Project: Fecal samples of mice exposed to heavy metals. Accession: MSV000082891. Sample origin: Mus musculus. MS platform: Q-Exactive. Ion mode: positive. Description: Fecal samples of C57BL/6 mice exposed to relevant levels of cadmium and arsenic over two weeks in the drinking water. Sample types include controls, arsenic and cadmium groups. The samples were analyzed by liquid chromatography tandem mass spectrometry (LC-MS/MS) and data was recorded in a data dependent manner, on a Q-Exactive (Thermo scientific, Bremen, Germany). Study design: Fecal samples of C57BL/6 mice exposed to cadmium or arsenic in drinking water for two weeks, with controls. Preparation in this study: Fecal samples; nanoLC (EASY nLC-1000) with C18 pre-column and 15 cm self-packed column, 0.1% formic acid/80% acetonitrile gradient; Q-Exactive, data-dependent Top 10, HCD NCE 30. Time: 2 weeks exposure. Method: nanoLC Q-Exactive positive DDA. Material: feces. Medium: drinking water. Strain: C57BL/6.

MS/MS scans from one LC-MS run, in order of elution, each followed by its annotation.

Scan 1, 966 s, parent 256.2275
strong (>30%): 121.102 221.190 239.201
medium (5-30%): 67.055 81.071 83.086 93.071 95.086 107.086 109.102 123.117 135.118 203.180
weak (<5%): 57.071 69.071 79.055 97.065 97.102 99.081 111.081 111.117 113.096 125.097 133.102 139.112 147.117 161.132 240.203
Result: Composition C15H30NO2+; not identified further.
Annotated peaks: 239.201: C15H27O2+; 221.190: C15H25O+; 203.180: C15H23+; 135.118: C10H15+; 123.117: C9H15+; 121.102: C9H13+; 109.102: C8H13+; 107.086: C8H11+; 97.102: C7H13+; 95.086: C7H11+; 93.071: C7H9+; 83.086: C6H11+; 81.071: C6H9+; 79.055: C6H7+; 67.055: C5H7+

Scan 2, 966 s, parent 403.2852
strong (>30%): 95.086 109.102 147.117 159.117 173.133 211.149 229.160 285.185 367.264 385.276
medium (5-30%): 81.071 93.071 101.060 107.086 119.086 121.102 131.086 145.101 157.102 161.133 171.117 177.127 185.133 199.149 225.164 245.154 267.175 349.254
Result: Level 3: related to the [M+H]+ ion of 3a,7k-chenodeoxy-cholic-acid, CC(CCC(=O)O)C1CCC2C3C(=O)CC4CC(O)CCC4(C)C3CCC12C, with +C (+12.0000 Da). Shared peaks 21, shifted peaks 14. So [M+H]+ of C25H38O4. The link is tentative.
Annotated peaks: 385.276: C25H37O3+; 367.264: C25H35O2+; 349.254: C25H33O+; 229.160: C16H21O+; 225.164: C17H21+; 211.149: C16H19+; 199.149: C15H19+; 185.133: C14H17+; 177.127: C12H17O+; 173.133: C13H17+; 171.117: C13H15+; 161.133: C12H17+; 159.117: C12H15+; 157.102: C12H13+; 147.117: C11H15+; 145.101: C11H13+; 131.086: C10H11+; 121.102: C9H13+; 119.086: C9H11+; 109.102: C8H13+; 107.086: C8H11+; 95.086: C7H11+; 93.071: C7H9+; 81.071: C6H9+

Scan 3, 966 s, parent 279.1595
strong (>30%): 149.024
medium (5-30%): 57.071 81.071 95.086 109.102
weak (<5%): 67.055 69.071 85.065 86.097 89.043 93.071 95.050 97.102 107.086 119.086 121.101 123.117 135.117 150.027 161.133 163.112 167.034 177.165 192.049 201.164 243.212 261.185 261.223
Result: Tentative: Dibutyl phthalate (C16H22O4, [M+H]+), CCCCOC(=O)c1ccccc1C(=O)OCCCC, or a close isomer. Alternative with the same formula: Diisobutyl phthalate (CC(C)COC(=O)c1ccccc1C(=O)OCC(C)C). (Benzenoids / Benzene and substituted derivatives).
Annotated peaks: 167.034: C8H7O4+; 161.133: C12H17+; 149.024: C8H5O3+; 135.117: C10H15+; 123.117: C9H15+; 121.101: C9H13+; 119.086: C9H11+; 109.102: C8H13+; 95.086: C7H11+; 93.071: C7H9+; 81.071: C6H9+; 69.071: C5H9+; 67.055: C5H7+

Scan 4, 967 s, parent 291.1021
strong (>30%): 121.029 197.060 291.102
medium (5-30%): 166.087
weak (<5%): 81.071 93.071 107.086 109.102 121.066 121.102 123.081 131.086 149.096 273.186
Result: Composition C19H15O3+; not identified further. Class: Benzene and substituted derivatives.
Annotated peaks: 291.102: precursor; 197.060: C13H9O2+; 121.029: C7H5O2+

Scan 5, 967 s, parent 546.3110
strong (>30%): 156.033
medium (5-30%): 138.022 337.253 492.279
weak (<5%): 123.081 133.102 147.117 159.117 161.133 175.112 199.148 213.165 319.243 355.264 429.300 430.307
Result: Ion C27H48NO8S+, likely [M+H]+ of C27H47NO8S; structure open. Class: Steroids and steroid derivatives.
Annotated peaks: 492.279: C27H42NO5S+; 355.264: C24H35O2+; 337.253: C24H33O+; 319.243: C24H31+; 156.033: C3H10NO4S+; 138.022: C3H8NO3S+
Ranked candidates for C27H47NO8S [M+H]+: CC(CCC(=O)NC(CO)CS(=O)(=O)O)C1CCC2C3C(O)C(O)C4CC(O)CCC4(C)C3CCC12C (in silico), p=0.19; CC(CCC(=O)NC(CO)CS(=O)(=O)O)C1CCC2C3C(O)CC4CC(O)CCC4(C)C3CC(O)C12C, p=0.07; not listed, p=0.74

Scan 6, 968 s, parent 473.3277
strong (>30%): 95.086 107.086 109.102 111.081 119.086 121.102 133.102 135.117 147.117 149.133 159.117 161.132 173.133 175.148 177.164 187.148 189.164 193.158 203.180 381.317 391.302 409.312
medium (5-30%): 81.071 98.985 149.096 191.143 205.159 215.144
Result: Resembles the [M+H]+ spectrum of Platanic acid (CC(=O)C1CCC2(C(=O)O)CCC3(C)C(CCC4C5(C)CCC(O)C(C)(C)C5CCC43C)C12, m/z 459.3469); the precursor differs by +O -H2. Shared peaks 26, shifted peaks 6. Formula C29H44O5, [M+H]+. Treat the relationship as a lead only.
Annotated peaks: 409.312: C28H41O2+; 391.302: C28H39O+; 215.144: C15H19O+; 205.159: C14H21O+; 203.180: C15H23+; 191.143: C13H19O+; 189.164: C14H21+; 187.148: C14H19+; 177.164: C13H21+; 175.148: C13H19+; 173.133: C13H17+; 161.132: C12H17+; 159.117: C12H15+; 149.133: C11H17+; 149.096: C10H13O+; 147.117: C11H15+; 135.117: C10H15+; 133.102: C10H13+; 121.102: C9H13+; 119.086: C9H11+; 109.102: C8H13+; 107.086: C8H11+; 95.086: C7H11+; 81.071: C6H9+

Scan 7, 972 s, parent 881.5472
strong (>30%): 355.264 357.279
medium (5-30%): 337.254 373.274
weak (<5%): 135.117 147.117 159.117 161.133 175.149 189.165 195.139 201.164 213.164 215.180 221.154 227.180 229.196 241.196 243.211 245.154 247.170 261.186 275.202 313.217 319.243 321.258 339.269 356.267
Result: No annotation.

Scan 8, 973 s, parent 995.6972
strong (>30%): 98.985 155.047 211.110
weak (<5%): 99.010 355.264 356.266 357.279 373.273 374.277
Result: No confident match or formula.

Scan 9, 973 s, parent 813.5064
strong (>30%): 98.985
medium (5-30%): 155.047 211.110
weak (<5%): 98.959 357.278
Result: Not annotated.

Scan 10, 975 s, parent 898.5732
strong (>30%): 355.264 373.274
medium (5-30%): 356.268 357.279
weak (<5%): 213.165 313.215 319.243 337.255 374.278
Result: Not annotated.

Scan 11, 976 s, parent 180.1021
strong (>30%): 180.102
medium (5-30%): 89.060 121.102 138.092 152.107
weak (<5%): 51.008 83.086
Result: Ion C10H14NO2+, likely [M+H]+ of C10H13NO2; structure open.
Annotated peaks: 180.102: precursor; 152.107: C9H14NO+; 138.092: C8H12NO+; 121.102: C9H13+; 83.086: C6H11+
Ranked candidates for C10H13NO2 [M+H]+: 3-[(3E)-penta-1,3-dien-3-yl]piperidine-2,6-dione, C=CC(=CC)C1CCC(=O)NC1=O, p=0.20; phenacetin, CCOc1ccc(NC(C)=O)cc1, p=0.10; 2-propan-2-yl-5,7-dihydro-4H-1,3-benzoxazol-6-one, CC(C)c1nc2c(o1)CC(=O)CC2, p=0.06; not listed, p=0.64

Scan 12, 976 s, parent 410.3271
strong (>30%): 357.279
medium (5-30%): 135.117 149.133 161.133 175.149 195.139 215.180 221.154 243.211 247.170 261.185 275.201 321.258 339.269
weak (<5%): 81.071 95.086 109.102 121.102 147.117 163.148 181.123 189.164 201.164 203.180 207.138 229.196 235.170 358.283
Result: ChenoDeoxyCholic acid, CC(CCC(=O)O)C1CCC2C3C(O)CC4CC(O)CCC4(C)C3CCC12C or a close isomer (C24H40O4, [M+NH4]+).
Annotated peaks: 357.279: C24H37O2+; 339.269: C24H35O+; 321.258: C24H33+; 221.154: C14H21O2+; 215.180: C16H23+; 195.139: C12H19O2+; 189.164: C14H21+; 175.149: C13H19+; 163.148: C12H19+; 161.133: C12H17+; 149.133: C11H17+; 147.117: C11H15+; 135.117: C10H15+; 81.071: C6H9+
Ranked candidates for C24H40O4 [M+NH4]+: Deoxycholic acid, CC(CCC(=O)O)C1CCC2C3CCC4CC(O)CCC4(C)C3CC(O)C12C, p=0.30; ChenoDeoxyCholic acid, CC(CCC(=O)O)C1CCC2C3C(O)CC4CC(O)CCC4(C)C3CCC12C, p=0.11; Hyodeoxycholic acid, CC(CCC(=O)O)C1CCC2C3CC(O)C4CC(O)CCC4(C)C3CCC12C, p=0.09; 11beta,12beta-Dihydroxy-5beta-cholan-24-oic Acid, CC(CCC(=O)O)C1CCC2C3CCC4CCCCC4(C)C3C(O)C(O)C12C, p=0.05; CC(CCC(=O)O)C1CCC2C3CCC4CC(O)CCC4(C)C3C(O)CC12C, p=0.05; not listed, p=0.40

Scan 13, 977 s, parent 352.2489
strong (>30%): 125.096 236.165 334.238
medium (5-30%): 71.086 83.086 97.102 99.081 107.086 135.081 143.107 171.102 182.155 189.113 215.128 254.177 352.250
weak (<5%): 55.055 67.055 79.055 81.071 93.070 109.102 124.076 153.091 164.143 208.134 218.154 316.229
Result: Composition C20H34NO4+; not identified further. Class: Fatty Acyls.
Annotated peaks: 352.250: precursor; 334.238: C20H32NO3+; 254.177: C14H24NO3+; 236.165: C14H22NO2+; 218.154: C14H20NO+; 215.128: C11H19O4+; 189.113: C9H17O4+; 182.155: C11H20NO+; 171.102: C9H15O3+; 164.143: C11H18N+; 143.107: C8H15O2+; 135.081: C9H11O+; 125.096: C8H13O+; 107.086: C8H11+; 99.081: C6H11O+; 97.102: C7H13+; 83.086: C6H11+; 71.086: C5H11+

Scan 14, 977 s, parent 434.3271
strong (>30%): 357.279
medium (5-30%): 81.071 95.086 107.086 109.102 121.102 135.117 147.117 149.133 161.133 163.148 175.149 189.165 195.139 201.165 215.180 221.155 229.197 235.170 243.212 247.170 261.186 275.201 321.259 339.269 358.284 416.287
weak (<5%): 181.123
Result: Best ion formula, uncertain: C26H44NO4+.
Annotated peaks: 357.279: C24H37O2+; 339.269: C24H35O+; 321.259: C24H33+; 275.201: C18H27O2+; 261.186: C17H25O2+; 247.170: C16H23O2+; 243.212: C18H27+; 235.170: C15H23O2+; 229.197: C17H25+; 221.155: C14H21O2+; 215.180: C16H23+; 201.165: C15H21+; 195.139: C12H19O2+; 189.165: C14H21+; 181.123: C11H17O2+; 175.149: C13H19+; 163.148: C12H19+; 161.133: C12H17+; 149.133: C11H17+; 147.117: C11H15+; 135.117: C10H15+; 121.102: C9H13+; 109.102: C8H13+; 107.086: C8H11+; 95.086: C7H11+; 81.071: C6H9+

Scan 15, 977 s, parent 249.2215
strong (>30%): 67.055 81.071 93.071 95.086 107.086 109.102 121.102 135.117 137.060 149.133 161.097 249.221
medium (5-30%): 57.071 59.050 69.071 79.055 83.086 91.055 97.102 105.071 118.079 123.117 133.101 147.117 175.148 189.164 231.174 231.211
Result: Composition C17H29O+; not identified further.
Annotated peaks: 249.221: precursor; 231.211: C17H27+; 189.164: C14H21+; 175.148: C13H19+; 149.133: C11H17+; 147.117: C11H15+; 135.117: C10H15+; 133.101: C10H13+; 123.117: C9H15+; 121.102: C9H13+; 109.102: C8H13+; 107.086: C8H11+; 105.071: C8H9+; 97.102: C7H13+; 95.086: C7H11+; 93.071: C7H9+; 91.055: C7H7+; 83.086: C6H11+; 81.071: C6H9+; 79.055: C6H7+; 69.071: C5H9+; 67.055: C5H7+; 59.050: C3H7O+; 57.071: C4H9+

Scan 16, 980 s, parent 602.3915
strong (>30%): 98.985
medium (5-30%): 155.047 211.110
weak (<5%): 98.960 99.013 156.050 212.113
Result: Not annotated.

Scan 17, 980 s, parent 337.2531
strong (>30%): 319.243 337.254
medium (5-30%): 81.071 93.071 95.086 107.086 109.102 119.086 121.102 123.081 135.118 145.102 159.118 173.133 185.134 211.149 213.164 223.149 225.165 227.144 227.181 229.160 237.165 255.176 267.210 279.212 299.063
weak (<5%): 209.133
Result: Composition C24H33O+; not identified further. Possibly formed in the source.
Annotated peaks: 337.254: precursor; 319.243: C24H31+; 279.212: C21H27+; 255.176: C18H23O+; 237.165: C18H21+; 229.160: C16H21O+; 227.181: C17H23+; 227.144: C16H19O+; 225.165: C17H21+; 223.149: C17H19+; 213.164: C16H21+; 211.149: C16H19+; 209.133: C16H17+; 185.134: C14H17+; 173.133: C13H17+; 159.118: C12H15+; 145.102: C11H13+; 135.118: C10H15+; 123.081: C8H11O+; 121.102: C9H13+; 119.086: C9H11+; 109.102: C8H13+; 107.086: C8H11+; 95.086: C7H11+; 93.071: C7H9+; 81.071: C6H9+

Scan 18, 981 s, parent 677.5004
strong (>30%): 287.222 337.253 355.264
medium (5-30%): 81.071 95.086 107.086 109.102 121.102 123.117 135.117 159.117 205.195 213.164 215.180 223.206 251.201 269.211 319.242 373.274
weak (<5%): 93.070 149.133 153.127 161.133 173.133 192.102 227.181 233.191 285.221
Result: Ion C40H69O8+, likely [M+H]+ of C40H68O8; structure open. Class: Steroids and steroid derivatives.
Annotated peaks: 373.274: C24H37O3+; 355.264: C24H35O2+; 337.253: C24H33O+; 319.242: C24H31+; 287.222: C16H31O4+; 269.211: C16H29O3+; 251.201: C16H27O2+; 223.206: C15H27O+; 215.180: C16H23+; 213.164: C16H21+; 205.195: C15H25+; 159.117: C12H15+; 135.117: C10H15+; 123.117: C9H15+; 121.102: C9H13+; 109.102: C8H13+; 107.086: C8H11+; 95.086: C7H11+; 81.071: C6H9+

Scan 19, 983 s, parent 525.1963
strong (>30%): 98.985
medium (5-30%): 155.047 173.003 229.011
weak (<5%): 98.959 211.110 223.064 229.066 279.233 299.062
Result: Not annotated.

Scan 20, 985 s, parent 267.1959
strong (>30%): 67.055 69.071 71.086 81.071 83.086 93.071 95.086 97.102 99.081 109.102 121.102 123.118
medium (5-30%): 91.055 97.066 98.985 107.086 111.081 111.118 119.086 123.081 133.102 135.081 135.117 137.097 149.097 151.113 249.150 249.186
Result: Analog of FA 18:3;O; mass difference -28.0313, -C2H4. (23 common, 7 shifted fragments) Formula C16H26O3, [M+H]+. Treat the relationship as a lead only.
Annotated peaks: 249.186: C16H25O2+; 151.113: C10H15O+; 137.097: C9H13O+; 135.117: C10H15+; 135.081: C9H11O+; 133.102: C10H13+; 123.118: C9H15+; 123.081: C8H11O+; 121.102: C9H13+; 119.086: C9H11+; 109.102: C8H13+; 107.086: C8H11+; 99.081: C6H11O+; 97.102: C7H13+; 97.066: C6H9O+; 95.086: C7H11+; 93.071: C7H9+; 91.055: C7H7+; 83.086: C6H11+; 81.071: C6H9+; 71.086: C5H11+; 69.071: C5H9+; 67.055: C5H7+

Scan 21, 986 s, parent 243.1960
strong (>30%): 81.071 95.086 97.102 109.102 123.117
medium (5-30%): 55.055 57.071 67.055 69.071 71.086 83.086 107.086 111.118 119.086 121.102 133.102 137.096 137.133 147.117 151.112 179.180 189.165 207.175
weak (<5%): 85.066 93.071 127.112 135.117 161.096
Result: Ion C14H27O3+, likely [M+H]+ of C14H26O3; structure open.
Annotated peaks: 207.175: C14H23O+; 189.165: C14H21+; 179.180: C13H23+; 147.117: C11H15+; 137.133: C10H17+; 133.102: C10H13+; 123.117: C9H15+; 121.102: C9H13+; 119.086: C9H11+; 111.118: C8H15+; 109.102: C8H13+; 107.086: C8H11+; 97.102: C7H13+; 95.086: C7H11+; 93.071: C7H9+; 85.066: C5H9O+; 83.086: C6H11+; 81.071: C6H9+; 71.086: C5H11+; 69.071: C5H9+; 67.055: C5H7+; 57.071: C4H9+; 55.055: C4H7+
Ranked candidates for C14H26O3 [M+H]+: 13-keto myristic acid, CC(=O)CCCCCCCCCCCC(=O)O, p=0.12; not listed, p=0.88

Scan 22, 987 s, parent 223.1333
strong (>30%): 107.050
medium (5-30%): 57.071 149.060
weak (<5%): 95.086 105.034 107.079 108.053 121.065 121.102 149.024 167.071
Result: Ion C13H19O3+, likely [M+H]+ of C13H18O3; structure open.
Annotated peaks: 149.060: C9H9O2+; 107.050: C7H7O+; 57.071: C4H9+
Ranked candidates for C13H18O3 [M+H]+: 2-methylpropyl 3-(4-hydroxyphenyl)propanoate, CC(C)COC(=O)CCc1ccc(O)cc1, p=0.19; not listed, p=0.81
